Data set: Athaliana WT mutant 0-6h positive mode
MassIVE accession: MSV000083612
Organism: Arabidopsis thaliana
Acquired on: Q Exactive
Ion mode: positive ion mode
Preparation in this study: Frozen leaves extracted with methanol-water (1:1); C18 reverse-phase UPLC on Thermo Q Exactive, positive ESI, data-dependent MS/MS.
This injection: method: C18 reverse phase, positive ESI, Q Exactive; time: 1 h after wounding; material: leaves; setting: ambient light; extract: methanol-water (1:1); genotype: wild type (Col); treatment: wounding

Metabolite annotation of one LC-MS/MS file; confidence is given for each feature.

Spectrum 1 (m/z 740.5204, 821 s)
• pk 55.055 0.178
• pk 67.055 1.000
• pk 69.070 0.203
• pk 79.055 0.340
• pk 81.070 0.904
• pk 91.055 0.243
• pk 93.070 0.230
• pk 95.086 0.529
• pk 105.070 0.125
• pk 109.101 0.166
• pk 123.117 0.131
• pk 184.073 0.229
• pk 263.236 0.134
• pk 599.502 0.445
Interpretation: The ion is C41H75NO8P+. Likely class: Glycerophospholipids. Confidence 0.99.
Fragment ions: m/z 184.073 C5H15NO4P+; m/z 123.117 C9H15+; m/z 109.101 C8H13+; m/z 105.070 C8H9+; m/z 95.086 C7H11+; m/z 93.070 C7H9+; m/z 91.055 C7H7+; m/z 81.070 C6H9+; m/z 79.055 C6H7+; m/z 69.070 C5H9+; m/z 67.055 C5H7+; m/z 55.055 C4H7+

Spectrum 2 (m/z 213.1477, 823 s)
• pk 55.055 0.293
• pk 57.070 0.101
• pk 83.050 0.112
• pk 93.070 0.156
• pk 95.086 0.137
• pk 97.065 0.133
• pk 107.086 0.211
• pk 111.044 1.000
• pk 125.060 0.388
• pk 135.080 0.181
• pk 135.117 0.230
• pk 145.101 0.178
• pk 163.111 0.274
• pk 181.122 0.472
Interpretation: Ion C12H21O3+, likely [M+H]+ of C12H20O3; structure open. Confidence 0.96.
Fragment ions: m/z 181.122 C11H17O2+; m/z 163.111 C11H15O+; m/z 145.101 C11H13+; m/z 135.117 C10H15+; m/z 135.080 C9H11O+; m/z 125.060 C7H9O2+; m/z 111.044 C6H7O2+; m/z 107.086 C8H11+; m/z 97.065 C6H9O+; m/z 95.086 C7H11+; m/z 93.070 C7H9+; m/z 83.050 C5H7O+; m/z 57.070 C4H9+; m/z 55.055 C4H7+

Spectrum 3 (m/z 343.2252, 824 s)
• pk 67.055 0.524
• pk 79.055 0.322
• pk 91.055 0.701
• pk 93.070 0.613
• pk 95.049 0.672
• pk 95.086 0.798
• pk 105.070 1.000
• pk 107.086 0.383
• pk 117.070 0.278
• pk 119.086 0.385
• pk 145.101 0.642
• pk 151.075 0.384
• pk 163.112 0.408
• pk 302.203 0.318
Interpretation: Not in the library, but it fragments like Tibolone (C#CC1(O)CCC2C3C(C)CC4=C(CCC(=O)C4)C3CCC21C) offset by +30.0106 = +CH2O. Likely C22H30O3, observed as [M+H]+. The link is tentative.
Fragment ions: m/z 163.112 C11H15O+; m/z 151.075 C9H11O2+; m/z 145.101 C11H13+; m/z 119.086 C9H11+; m/z 117.070 C9H9+; m/z 107.086 C8H11+; m/z 105.070 C8H9+; m/z 95.086 C7H11+; m/z 95.049 C6H7O+; m/z 93.070 C7H9+; m/z 91.055 C7H7+; m/z 79.055 C6H7+; m/z 67.055 C5H7+

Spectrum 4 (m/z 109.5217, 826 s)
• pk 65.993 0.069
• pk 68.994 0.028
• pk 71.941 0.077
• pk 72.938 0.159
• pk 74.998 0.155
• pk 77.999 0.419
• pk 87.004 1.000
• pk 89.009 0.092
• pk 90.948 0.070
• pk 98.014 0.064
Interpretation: No confident match or formula.

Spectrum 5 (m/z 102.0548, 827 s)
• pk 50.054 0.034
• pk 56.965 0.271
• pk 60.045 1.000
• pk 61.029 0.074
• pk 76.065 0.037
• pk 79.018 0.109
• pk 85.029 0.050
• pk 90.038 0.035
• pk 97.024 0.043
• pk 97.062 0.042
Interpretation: The ion is C4H8NO2+. Likely class: Carboxylic acids and derivatives. Confidence 0.99.
Fragment ions: m/z 85.029 C4H5O2+; m/z 61.029 C2H5O2+; m/z 60.045 C2H6NO+

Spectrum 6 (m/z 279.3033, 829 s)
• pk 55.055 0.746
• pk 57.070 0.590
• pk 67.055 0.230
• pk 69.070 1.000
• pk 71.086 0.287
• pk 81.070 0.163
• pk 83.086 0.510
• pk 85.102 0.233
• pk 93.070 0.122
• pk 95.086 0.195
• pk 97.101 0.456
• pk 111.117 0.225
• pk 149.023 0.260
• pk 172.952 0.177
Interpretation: The ion is C20H39+. Confidence 1.00.
Fragment ions: m/z 111.117 C8H15+; m/z 97.101 C7H13+; m/z 95.086 C7H11+; m/z 85.102 C6H13+; m/z 83.086 C6H11+; m/z 81.070 C6H9+; m/z 71.086 C5H11+; m/z 69.070 C5H9+; m/z 67.055 C5H7+; m/z 57.070 C4H9+; m/z 55.055 C4H7+

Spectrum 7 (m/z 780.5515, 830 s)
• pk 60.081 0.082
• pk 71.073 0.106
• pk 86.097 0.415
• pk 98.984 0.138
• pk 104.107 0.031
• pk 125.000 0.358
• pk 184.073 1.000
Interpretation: [M+H]+ of PC 36:5, C44H78NO8P (rule-based lipid annotation).
Fragment ions: m/z 184.073 C5H15NO4P+; m/z 125.000 C2H6O4P+; m/z 98.984 H4O4P+; m/z 86.097 C5H12N+; m/z 60.081 C3H10N+

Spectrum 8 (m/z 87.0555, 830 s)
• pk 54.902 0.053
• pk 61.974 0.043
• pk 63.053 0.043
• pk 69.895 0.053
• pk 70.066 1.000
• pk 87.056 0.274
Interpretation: No annotation.

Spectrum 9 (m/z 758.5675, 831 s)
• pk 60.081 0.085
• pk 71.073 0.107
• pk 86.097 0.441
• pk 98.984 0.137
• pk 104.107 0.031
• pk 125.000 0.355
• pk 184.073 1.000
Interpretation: Lipid: PC 34:2 (C42H80NO8P, [M+H]+).
Fragment ions: m/z 184.073 C5H15NO4P+; m/z 125.000 C2H6O4P+; m/z 98.984 H4O4P+; m/z 86.097 C5H12N+; m/z 60.081 C3H10N+

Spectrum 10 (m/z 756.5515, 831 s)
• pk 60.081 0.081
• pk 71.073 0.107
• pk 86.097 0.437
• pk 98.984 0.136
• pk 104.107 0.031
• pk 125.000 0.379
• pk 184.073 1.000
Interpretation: PC 34:3, C42H78NO8P, [M+H]+; phosphatidylcholine by its class-specific fragments.
Fragment ions: m/z 184.073 C5H15NO4P+; m/z 125.000 C2H6O4P+; m/z 98.984 H4O4P+; m/z 86.097 C5H12N+; m/z 60.081 C3H10N+

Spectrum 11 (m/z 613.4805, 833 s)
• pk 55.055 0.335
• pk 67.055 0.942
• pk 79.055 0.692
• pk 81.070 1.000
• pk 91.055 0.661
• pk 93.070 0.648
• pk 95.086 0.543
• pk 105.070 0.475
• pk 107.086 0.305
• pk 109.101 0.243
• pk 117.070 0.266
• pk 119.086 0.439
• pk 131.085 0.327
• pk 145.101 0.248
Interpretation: Ion C39H65O5+, likely [M+H]+ of C39H64O5; structure open. Likely class: Glycerolipids. Confidence 0.98.
Fragment ions: m/z 145.101 C11H13+; m/z 131.085 C10H11+; m/z 119.086 C9H11+; m/z 117.070 C9H9+; m/z 109.101 C8H13+; m/z 107.086 C8H11+; m/z 105.070 C8H9+; m/z 95.086 C7H11+; m/z 93.070 C7H9+; m/z 91.055 C7H7+; m/z 81.070 C6H9+; m/z 79.055 C6H7+; m/z 67.055 C5H7+; m/z 55.055 C4H7+

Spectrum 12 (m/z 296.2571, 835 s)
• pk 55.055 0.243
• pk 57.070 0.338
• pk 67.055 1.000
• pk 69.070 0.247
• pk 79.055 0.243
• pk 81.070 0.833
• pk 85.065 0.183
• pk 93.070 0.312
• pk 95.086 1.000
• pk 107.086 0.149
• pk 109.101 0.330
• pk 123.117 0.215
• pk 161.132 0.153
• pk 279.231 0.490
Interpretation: The ion is C18H34NO2+. Confidence 0.98.
Fragment ions: m/z 279.231 C18H31O2+; m/z 161.132 C12H17+; m/z 123.117 C9H15+; m/z 109.101 C8H13+; m/z 107.086 C8H11+; m/z 95.086 C7H11+; m/z 93.070 C7H9+; m/z 85.065 C5H9O+; m/z 81.070 C6H9+; m/z 79.055 C6H7+; m/z 69.070 C5H9+; m/z 67.055 C5H7+; m/z 57.070 C4H9+; m/z 55.055 C4H7+
